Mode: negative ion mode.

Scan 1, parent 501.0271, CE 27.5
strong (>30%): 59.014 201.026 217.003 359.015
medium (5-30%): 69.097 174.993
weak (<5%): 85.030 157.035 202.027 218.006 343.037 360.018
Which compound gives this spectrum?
No annotation.

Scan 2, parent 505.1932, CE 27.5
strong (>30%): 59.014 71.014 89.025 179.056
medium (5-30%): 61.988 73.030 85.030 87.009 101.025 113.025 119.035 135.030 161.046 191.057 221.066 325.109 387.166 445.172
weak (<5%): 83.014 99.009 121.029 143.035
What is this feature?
The ion is C22H33O13-. Class: Organooxygen compounds. (p = 1.00).
Fragment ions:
- 445.172: C20H29O11- (loss of C2H4O2)
- 325.109: C19H17O5-
- 191.057: C7H11O6-
- 179.056: C6H11O6-
- 161.046: C6H9O5-
- 143.035: C6H7O4-
- 135.030: C4H7O5-
- 121.029: C7H5O2-
- 119.035: C4H7O4-
- 113.025: C5H5O3-
- 101.025: C4H5O3-
- 99.009: C4H3O3-
- 89.025: C3H5O3-
- 87.009: C3H3O3-
- 85.030: C4H5O2-
- 83.014: C4H3O2-
- 73.030: C3H5O2-
- 71.014: C3H3O2-
- 59.014: C2H3O2-

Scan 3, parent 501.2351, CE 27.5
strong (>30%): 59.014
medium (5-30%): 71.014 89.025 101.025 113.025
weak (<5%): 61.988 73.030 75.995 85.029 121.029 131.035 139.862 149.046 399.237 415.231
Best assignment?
Likely formula C24H38O11 ([M-H]-, ion C24H37O11-). Class: Prenol lipids. (p = 0.96).
Fragment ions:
- 149.046: C5H9O5-
- 131.035: C5H7O4-
- 113.025: C5H5O3-
- 101.025: C4H5O3-
- 89.025: C3H5O3-
- 85.029: C4H5O2-
- 71.014: C3H3O2-
- 59.014: C2H3O2-

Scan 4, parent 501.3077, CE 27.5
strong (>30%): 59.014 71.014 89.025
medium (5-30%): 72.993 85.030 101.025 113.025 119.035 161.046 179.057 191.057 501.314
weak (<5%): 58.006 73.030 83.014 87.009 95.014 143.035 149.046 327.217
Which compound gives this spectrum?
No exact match. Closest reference: a known compound, C=C1C(OC2OC(CO)C(O)C(O)C2O)CC2C(C)(C)C(O)CCC2(C)C1CCC(C)=CCO ([M-H]- 483.2963), shifted by +18.0106 (+H2O). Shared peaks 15, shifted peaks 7. Ion formula C26H45O9-. The formula is firmer than the structure.
Fragment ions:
- 501.314: precursor
- 179.057: C6H11O6-
- 161.046: C6H9O5-
- 149.046: C5H9O5-
- 143.035: C6H7O4-
- 119.035: C4H7O4-
- 113.025: C5H5O3-
- 101.025: C4H5O3-
- 95.014: C5H3O2-
- 89.025: C3H5O3-
- 87.009: C3H3O3-
- 85.030: C4H5O2-
- 83.014: C4H3O2-
- 73.030: C3H5O2-
- 72.993: C2HO3-
- 71.014: C3H3O2-
- 59.014: C2H3O2-

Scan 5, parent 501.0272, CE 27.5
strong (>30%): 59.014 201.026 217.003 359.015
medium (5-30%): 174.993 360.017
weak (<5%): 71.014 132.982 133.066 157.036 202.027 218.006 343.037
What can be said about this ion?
Not annotated.

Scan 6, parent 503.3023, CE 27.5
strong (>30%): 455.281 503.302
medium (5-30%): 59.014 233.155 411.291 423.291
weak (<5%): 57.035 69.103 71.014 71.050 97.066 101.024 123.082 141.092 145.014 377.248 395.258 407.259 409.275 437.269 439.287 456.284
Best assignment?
Likely formula C29H44O7 ([M-H]-, ion C29H43O7-). (p = 0.99).
Fragment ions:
- 503.302: precursor
- 455.281: C28H39O5- (loss of CH4O2)
- 439.287: C28H39O4- (loss of CH2O2 + H2O)
- 437.269: C28H37O4- (loss of CH6O3)
- 423.291: C28H39O3- (loss of CH4O4)
- 411.291: C27H39O3- (loss of C2H4O4)
- 409.275: C27H37O3- (loss of C2H6O4)
- 407.259: C27H35O3- (loss of C2H8O4)
- 233.155: C15H21O2-
- 97.066: C6H9O-
- 71.050: C4H7O-
- 71.014: C3H3O2-
- 59.014: C2H3O2-
- 57.035: C3H5O-

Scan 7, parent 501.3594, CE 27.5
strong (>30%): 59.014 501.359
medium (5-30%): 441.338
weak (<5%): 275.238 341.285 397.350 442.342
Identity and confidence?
The ion is C31H49O5-. (p = 0.95).
Fragment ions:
- 501.359: precursor
- 441.338: C29H45O3- (loss of C2H4O2)
- 341.285: C24H37O-
- 59.014: C2H3O2-

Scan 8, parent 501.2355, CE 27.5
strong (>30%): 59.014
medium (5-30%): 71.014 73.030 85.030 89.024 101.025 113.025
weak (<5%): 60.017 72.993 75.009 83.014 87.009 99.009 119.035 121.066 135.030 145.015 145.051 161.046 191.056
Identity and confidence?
Likely formula C24H38O11 ([M-H]-, ion C24H37O11-). Class: Prenol lipids. (p = 0.96).
Fragment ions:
- 113.025: C5H5O3-
- 101.025: C4H5O3-
- 89.024: C3H5O3-
- 85.030: C4H5O2-
- 83.014: C4H3O2-
- 73.030: C3H5O2-
- 71.014: C3H3O2-
- 59.014: C2H3O2-

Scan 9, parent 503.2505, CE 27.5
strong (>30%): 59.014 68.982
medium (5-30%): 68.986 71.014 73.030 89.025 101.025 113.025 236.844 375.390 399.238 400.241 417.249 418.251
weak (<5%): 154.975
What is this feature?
Likely formula C24H40O11 ([M-H]-, ion C24H39O11-). (p = 0.90).
Fragment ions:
- 113.025: C5H5O3-
- 101.025: C4H5O3-
- 89.025: C3H5O3-
- 73.030: C3H5O2-
- 71.014: C3H3O2-
- 59.014: C2H3O2-

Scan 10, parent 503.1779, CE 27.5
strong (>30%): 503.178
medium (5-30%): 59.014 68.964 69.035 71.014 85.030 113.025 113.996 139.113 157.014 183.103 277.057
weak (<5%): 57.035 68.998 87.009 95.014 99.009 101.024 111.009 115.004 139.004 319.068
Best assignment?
The ion is C22H31O13-. (p = 0.97).
Fragment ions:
- 503.178: precursor
- 319.068: C12H15O10-
- 277.057: C10H13O9-
- 183.103: C10H15O3-
- 157.014: C6H5O5-
- 139.113: C9H15O-
- 115.004: C4H3O4-
- 113.996: C4H2O4-•
- 113.025: C5H5O3-
- 111.009: C5H3O3-
- 101.024: C4H5O3-
- 99.009: C4H3O3-
- 95.014: C5H3O2-
- 87.009: C3H3O3-
- 85.030: C4H5O2-
- 71.014: C3H3O2-
- 69.035: C4H5O-
- 68.998: C3HO2-
- 59.014: C2H3O2-
- 57.035: C3H5O-

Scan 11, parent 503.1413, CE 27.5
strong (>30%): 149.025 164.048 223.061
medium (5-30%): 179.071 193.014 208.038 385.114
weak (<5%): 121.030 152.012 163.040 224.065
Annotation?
The ion is C21H27O14-. (p = 0.97).
Fragment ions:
- 385.114: C17H21O10-
- 223.061: C11H11O5-
- 208.038: C10H8O5-•
- 193.014: C9H5O5-
- 179.071: C10H11O3-
- 164.048: C9H8O3-•
- 149.025: C8H5O3-
- 121.030: C7H5O2-

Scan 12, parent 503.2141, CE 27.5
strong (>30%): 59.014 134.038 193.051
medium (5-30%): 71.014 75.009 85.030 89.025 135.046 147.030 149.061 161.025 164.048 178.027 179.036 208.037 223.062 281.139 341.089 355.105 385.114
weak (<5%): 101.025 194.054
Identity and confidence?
Best ion formula, uncertain: C23H35O12-. (p = 0.86).
Fragment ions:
- 385.114: C17H21O10-
- 355.105: C16H19O9-
- 341.089: C15H17O9-
- 281.139: C15H21O5-
- 223.062: C11H11O5-
- 193.051: C10H9O4-
- 179.036: C9H7O4-
- 178.027: C9H6O4-•
- 161.025: C9H5O3-
- 149.061: C9H9O2-
- 147.030: C5H7O5-
- 135.046: C8H7O2-
- 134.038: C8H6O2-•
- 101.025: C4H5O3-
- 89.025: C3H5O3-
- 85.030: C4H5O2-
- 75.009: C2H3O3-
- 71.014: C3H3O2-
- 59.014: C2H3O2-

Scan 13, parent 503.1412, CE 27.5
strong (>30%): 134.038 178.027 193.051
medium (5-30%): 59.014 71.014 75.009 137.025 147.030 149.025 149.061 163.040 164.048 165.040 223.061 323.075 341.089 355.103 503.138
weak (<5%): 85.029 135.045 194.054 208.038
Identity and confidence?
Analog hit: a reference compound | COc1cc(C=CC(=O)O)ccc1OC1OC(CO)C(O)C(O)C1OC1OCC(O)(CO)C1O | [M-H]- | delta +15.9949 | +O. 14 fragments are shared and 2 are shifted. Formula C21H28O14, [M-H]-. The formula is firmer than the structure.
Fragment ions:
- 503.138: precursor
- 193.051: C10H9O4-
- 178.027: C9H6O4-•
- 149.061: C9H9O2-
- 149.025: C8H5O3-
- 137.025: C7H5O3-
- 135.045: C8H7O2-
- 134.038: C8H6O2-•
- 75.009: C2H3O3-
- 71.014: C3H3O2-
- 59.014: C2H3O2-

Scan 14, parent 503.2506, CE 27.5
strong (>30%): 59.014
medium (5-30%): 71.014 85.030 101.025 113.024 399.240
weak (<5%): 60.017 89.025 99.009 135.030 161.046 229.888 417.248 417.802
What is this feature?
The ion is C24H39O11-. Class: Prenol lipids. (p = 0.99).
Fragment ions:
- 399.240: C21H35O7-
- 135.030: C4H7O5-
- 113.024: C5H5O3-
- 101.025: C4H5O3-
- 89.025: C3H5O3-
- 85.030: C4H5O2-
- 71.014: C3H3O2-
- 59.014: C2H3O2-

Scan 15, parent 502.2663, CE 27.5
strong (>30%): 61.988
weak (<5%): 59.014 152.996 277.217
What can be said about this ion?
No confident match or formula.

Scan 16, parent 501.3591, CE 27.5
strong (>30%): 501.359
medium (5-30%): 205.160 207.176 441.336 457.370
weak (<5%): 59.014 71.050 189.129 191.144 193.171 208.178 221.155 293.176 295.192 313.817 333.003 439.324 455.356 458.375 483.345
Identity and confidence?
The ion is C31H49O5-. Class: Prenol lipids. (p = 0.99).
Fragment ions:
- 501.359: precursor
- 457.370: C30H49O3- (loss of CO2)
- 439.324: C29H43O3- (loss of C2H6O2)
- 295.192: C17H27O4-
- 293.176: C17H25O4-
- 221.155: C14H21O2-
- 207.176: C14H23O-
- 205.160: C14H21O-
- 189.129: C13H17O-
- 71.050: C4H7O-
- 59.014: C2H3O2-

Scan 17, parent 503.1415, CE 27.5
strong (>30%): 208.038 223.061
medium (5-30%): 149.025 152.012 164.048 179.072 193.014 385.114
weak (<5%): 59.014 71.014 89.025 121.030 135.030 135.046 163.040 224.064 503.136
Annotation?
The ion is C21H27O14-. (p = 0.97).
Fragment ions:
- 503.136: precursor
- 385.114: C17H21O10-
- 223.061: C11H11O5-
- 208.038: C10H8O5-•
- 193.014: C9H5O5-
- 179.072: C10H11O3-
- 164.048: C9H8O3-•
- 163.040: C9H7O3-
- 149.025: C8H5O3-
- 135.030: C4H7O5-
- 59.014: C2H3O2-

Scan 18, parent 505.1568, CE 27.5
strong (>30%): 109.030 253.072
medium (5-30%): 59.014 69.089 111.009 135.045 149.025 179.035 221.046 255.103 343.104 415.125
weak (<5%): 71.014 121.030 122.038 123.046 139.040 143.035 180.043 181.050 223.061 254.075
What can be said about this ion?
Best ion formula, uncertain: C21H29O14-. (p = 0.82).
Fragment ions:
- 415.125: C18H23O11- (loss of C3H6O3)
- 343.104: C15H19O9-
- 255.103: C16H15O3-
- 253.072: C12H13O6-
- 221.046: C11H9O5-
- 179.035: C9H7O4-
- 149.025: C8H5O3-
- 135.045: C8H7O2-
- 111.009: C5H3O3-
- 109.030: C6H5O2-
- 59.014: C2H3O2-

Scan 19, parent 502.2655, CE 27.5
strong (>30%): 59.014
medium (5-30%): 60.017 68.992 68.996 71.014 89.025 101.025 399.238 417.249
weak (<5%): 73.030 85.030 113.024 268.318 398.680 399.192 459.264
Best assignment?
The ion is C24H40NO10-. (p = 0.97).
Fragment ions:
- 417.249: C21H37O8- (loss of C3H3NO2)
- 113.024: C5H5O3-
- 101.025: C4H5O3-
- 89.025: C3H5O3-
- 85.030: C4H5O2-
- 73.030: C3H5O2-
- 71.014: C3H3O2-
- 59.014: C2H3O2-

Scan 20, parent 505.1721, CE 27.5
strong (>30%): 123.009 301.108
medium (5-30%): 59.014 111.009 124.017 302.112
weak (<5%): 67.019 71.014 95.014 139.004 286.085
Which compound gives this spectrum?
Best ion formula, uncertain: C25H29O11-. (p = 0.79).
Fragment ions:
- 301.108: C17H17O5-
- 124.017: C6H4O3-•
- 111.009: C5H3O3-
- 59.014: C2H3O2-

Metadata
Study organism: Platycodon grandiflorus
Mass spectrometer: Q Exactive
Dataset: Reference metabolome of Platycodon grandiflorus, several tissues, redundant spectra removed
